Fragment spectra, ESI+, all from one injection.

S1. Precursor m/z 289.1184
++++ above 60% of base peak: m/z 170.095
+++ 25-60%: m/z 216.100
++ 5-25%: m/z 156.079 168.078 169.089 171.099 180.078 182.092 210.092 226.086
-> C15H17N2O4+; most likely C15H16N2O4 as [M+H]+. No structure assigned. Confidence 0.96. RT 2.4 min.
Chance of each structure for C15H16N2O4 [M+H]+: O=C(O)CCC1NC(C(=O)O)Cc2c1[nH]c1ccccc21: 0.49 | O=C(O)CCC1(C(=O)O)NCCc2c1[nH]c1ccccc21: 0.09 | not listed: 0.42
Fragment ions: 156.079 C11H10N+ | 170.095 C12H12N+ | 210.092 C14H12NO+ (loss of CH5NO3) | 216.100 C13H14NO2+ (loss of C2H3NO2) | 226.086 C14H12NO2+ (loss of CH5NO2)

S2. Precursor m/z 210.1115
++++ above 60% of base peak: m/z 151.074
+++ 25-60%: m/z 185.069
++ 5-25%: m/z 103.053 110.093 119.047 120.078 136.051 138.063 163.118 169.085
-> The ion is C11H16NO3+. Confidence 0.97. RT 2.5 min.
Fragment ions: 103.053 C8H7+ | 119.047 C8H7O+ (loss of C3H9NO2) | 151.074 C9H11O2+ (loss of C2H5NO) | 169.085 C9H13O3+ (loss of C2H3N)

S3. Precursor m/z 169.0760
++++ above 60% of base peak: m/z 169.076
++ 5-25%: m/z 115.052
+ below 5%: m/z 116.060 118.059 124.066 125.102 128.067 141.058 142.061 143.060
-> C11H9N2+; most likely C11H8N2 as [M+H]+. No structure assigned. Confidence 0.96. RT 2.6 min.
Chance of each structure for C11H8N2 [M+H]+: Norharman, c1ccc2c(c1)[nH]c1cnccc12: 0.18 | 5-Carboline, c1ccc2c(c1)[nH]c1ccncc12: 0.06 | Carboline, c1ccc2c(c1)[nH]c1ncccc12: 0.04 | not listed: 0.72
Fragment ions: 115.052 C9H7+ (loss of C2H2N2) | 143.060 C9H7N2+ (loss of C2H2) | 169.076 C11H9N2+ (precursor)

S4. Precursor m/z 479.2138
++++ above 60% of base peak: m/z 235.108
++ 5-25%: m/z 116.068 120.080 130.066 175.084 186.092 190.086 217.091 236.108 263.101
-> C22H31N4O8+; most likely C22H30N4O8 as [M+H]+. No structure assigned. Likely class: Polypeptides. Confidence 0.91. RT 2.7 min.
Chance of each structure for C22H30N4O8 [M+H]+: CC(O)C(NC(=O)C(Cc1ccccc1)NC(=O)C(N)CC(=O)O)C(=O)N1CCCC1C(=O)O (in silico): 0.21 | not listed: 0.79
Fragment ions: 120.080 C8H10N+ | 130.066 C9H8N+ | 175.084 C10H11N2O+ | 190.086 C11H12NO2+ | 217.091 C7H13N4O4+ | 235.108 C12H15N2O3+ | 236.108 C16H14NO+ | 263.101 C13H15N2O4+

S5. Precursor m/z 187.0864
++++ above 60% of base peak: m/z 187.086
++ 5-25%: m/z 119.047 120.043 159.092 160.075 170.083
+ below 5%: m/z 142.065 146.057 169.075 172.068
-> The ion is C11H11N2O+. Confidence 1.00. RT 3.4 min.
Fragment ions: 119.047 C8H7O+ (loss of C3H4N2) | 120.043 C7H6NO+ (loss of C4H5N) | 142.065 C10H8N+ (loss of CH3NO) | 159.092 C10H11N2+ (loss of CO) | 160.075 C10H10NO+ (loss of HCN) | 169.075 C11H9N2+ (loss of H2O) | 187.086 C11H11N2O+ (precursor)

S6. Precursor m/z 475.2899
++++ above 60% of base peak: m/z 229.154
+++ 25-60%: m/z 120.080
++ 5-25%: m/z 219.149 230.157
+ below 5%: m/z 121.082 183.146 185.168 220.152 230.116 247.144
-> The ion is C25H39N4O5+. Confidence 1.00. RT 3.6 min.
Fragment ions: 120.080 C8H10N+ | 219.149 C13H19N2O+ | 229.154 C11H21N2O3+

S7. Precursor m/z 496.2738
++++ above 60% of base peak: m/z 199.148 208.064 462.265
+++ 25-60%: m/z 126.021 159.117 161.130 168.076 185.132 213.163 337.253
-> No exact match. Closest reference: (((3a,7a,14a)-3,7,14-trihydroxy-24-oxocholan-24-yl)amino)ethanesulfonic acid, CC(CCC(=O)NCCS(=O)(=O)O)C1CCC2(O)C3C(O)CC4CC(O)CCC4(C)C3CCC12C ([M+H-2H2O]+ 480.2778), shifted by +15.9949 (+O). That gives C26H42NO6S+. Treat the relationship as a lead only. RT 3.9 min.
Fragment ions: 126.021 C2H8NO3S+ | 159.117 C12H15+ | 185.132 C14H17+ | 199.148 C15H19+ | 208.064 C7H14NO4S+ | 213.163 C16H21+

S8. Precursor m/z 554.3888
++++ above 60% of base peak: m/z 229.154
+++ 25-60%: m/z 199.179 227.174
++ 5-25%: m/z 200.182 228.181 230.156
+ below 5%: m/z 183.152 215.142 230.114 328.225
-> C28H52N5O6+; most likely C28H51N5O6 as [M+H]+. No structure assigned. Likely class: Polypeptides. Confidence 0.94. RT 3.9 min.
Fragment ions: 199.179 C11H23N2O+ | 227.174 C12H23N2O2+ | 228.181 C10H22N5O+ | 229.154 C11H21N2O3+

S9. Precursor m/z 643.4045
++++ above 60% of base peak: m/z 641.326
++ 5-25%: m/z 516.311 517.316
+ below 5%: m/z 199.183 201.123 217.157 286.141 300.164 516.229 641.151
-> No annotation. RT 3.9 min.

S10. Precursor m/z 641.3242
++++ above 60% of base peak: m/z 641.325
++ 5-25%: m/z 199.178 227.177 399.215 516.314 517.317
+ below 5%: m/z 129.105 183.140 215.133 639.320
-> Unknown. RT 3.9 min.

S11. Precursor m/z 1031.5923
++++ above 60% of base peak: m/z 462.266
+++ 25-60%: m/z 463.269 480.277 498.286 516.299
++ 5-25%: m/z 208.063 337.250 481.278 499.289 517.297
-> The ion is C52H91N2O14S2+. Confidence 1.00. RT 4.3 min.
Chance of each structure for C26H45NO7S [2M+H]+: Taurocholic acid, CC(CCC(=O)NCCS(=O)(=O)O)C1CCC2C3C(O)CC4CC(O)CCC4(C)C3CC(O)C12C: 0.30 | CC1CC(O)CC2CC(O)C3C(CC(O)C4(C)C(C(C)CCC(=O)NCCS(=O)(=O)O)CCC34)C12: 0.03 | not listed: 0.67
Fragment ions: 208.063 C7H14NO4S+

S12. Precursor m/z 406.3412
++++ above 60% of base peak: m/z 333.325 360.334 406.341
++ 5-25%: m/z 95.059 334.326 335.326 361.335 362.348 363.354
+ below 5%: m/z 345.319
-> C24H44N3O2+; most likely C24H43N3O2 as [M+H]+. No structure assigned. Likely class: Carboxylic acids and derivatives. Confidence 0.99. RT 5.4 min.
Fragment ions: 95.059 C5H7N2+ | 333.325 C22H41N2+ (loss of C2H3NO2) | 360.334 C23H42N3+ (loss of CH2O2) | 362.348 C23H44N3+ (loss of CO2) | 406.341 C24H44N3O2+ (precursor)

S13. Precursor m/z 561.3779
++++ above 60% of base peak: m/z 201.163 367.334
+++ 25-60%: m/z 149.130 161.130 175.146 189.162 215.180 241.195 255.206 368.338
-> The ion is C33H53O7+. Another ion of the same compound would help confirm this. Confidence 0.91. RT 5.7 min.
Fragment ions: 175.146 C13H19+ | 189.162 C14H21+ | 201.163 C15H21+ | 215.180 C16H23+ | 241.195 C18H25+ | 367.334 C27H43+

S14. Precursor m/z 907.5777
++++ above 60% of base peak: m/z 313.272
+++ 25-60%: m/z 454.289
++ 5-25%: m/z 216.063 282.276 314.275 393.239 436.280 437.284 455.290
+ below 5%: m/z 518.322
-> The ion is C42H89N2O14P2+. Likely class: Glycerophospholipids. Confidence 1.00. RT 5.8 min.
Fragment ions: 282.276 C18H36NO+

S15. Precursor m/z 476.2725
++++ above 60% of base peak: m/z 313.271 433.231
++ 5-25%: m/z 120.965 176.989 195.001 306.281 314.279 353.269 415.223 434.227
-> C21H44NO7P, [M+Na]+: LPE 16:0 or an isomer (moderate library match). RT 5.8 min.
Fragment ions: 195.001 C3H9NaO6P+ | 313.271 C19H37O3+ | 415.223 C19H37NaO6P+ (loss of C2H7NO) | 433.231 C19H39NaO7P+ (loss of C2H5N)

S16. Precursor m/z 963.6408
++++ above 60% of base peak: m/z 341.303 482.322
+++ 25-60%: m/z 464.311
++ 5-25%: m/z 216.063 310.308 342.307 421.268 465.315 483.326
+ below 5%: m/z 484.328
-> The ion is C46H97N2O14P2+. Confidence 0.95. RT 6.3 min.
Fragment ions: 310.308 C20H40NO+ | 341.303 C21H41O3+

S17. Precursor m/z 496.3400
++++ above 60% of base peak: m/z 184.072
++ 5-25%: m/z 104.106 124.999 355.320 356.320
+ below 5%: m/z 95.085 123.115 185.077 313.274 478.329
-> The ion is C24H51NO7P+. Confidence 0.99. RT 6.5 min.
Fragment ions: 104.106 C5H14NO+ | 124.999 C2H6O4P+ | 184.072 C5H15NO4P+ | 313.274 C19H37O3+ | 355.320 C22H43O3+

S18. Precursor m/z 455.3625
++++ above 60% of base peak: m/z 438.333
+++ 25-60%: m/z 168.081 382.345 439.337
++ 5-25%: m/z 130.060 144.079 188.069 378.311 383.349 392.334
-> C29H47N2O2+; most likely C29H46N2O2 as [M+H]+. No structure assigned. Confidence 0.96. RT 6.7 min.
Chance of each structure for C29H46N2O2 [M+H]+: CCCCCCCCCCCCCCCCCC1NC(C(=O)O)Cc2c1[nH]c1ccccc21 (in silico): 0.20 | not listed: 0.80
Fragment ions: 144.079 C10H10N+ | 168.081 C12H10N+ | 188.069 C11H10NO2+ | 378.311 C27H40N+ (loss of C2H7NO2) | 382.345 C27H44N+ (loss of C2H3NO2) | 438.333 C29H44NO2+ (loss of NH3)

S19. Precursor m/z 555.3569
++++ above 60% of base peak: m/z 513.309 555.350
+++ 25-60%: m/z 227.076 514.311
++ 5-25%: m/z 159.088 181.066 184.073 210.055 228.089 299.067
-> No confident match or formula. RT 7.8 min.

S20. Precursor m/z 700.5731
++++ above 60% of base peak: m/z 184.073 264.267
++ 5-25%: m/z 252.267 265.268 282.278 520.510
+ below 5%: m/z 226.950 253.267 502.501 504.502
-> Lipid: HexCer 18:1;O2/16:0 (C40H77NO8, [M+H]+). Double-bond positions are not determined. RT 8.6 min.
Fragment ions: 252.267 C17H34N+ | 264.267 C18H34N+ | 282.278 C18H36NO+ | 520.510 C34H66NO2+

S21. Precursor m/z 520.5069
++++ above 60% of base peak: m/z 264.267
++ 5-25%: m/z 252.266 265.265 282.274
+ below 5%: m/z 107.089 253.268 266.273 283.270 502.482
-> Level 3: Cer 18:1;O2/16:0 | C34H67NO3 | [M+H-H2O]+. RT 9.3 min.
Fragment ions: 252.266 C17H34N+ | 264.267 C18H34N+

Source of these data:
Source given for the study: animalia
Acquired on: maXis
Preparation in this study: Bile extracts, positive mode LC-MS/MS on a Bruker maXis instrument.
Material: bile
Method: positive mode LC-MS/MS, maXis
Data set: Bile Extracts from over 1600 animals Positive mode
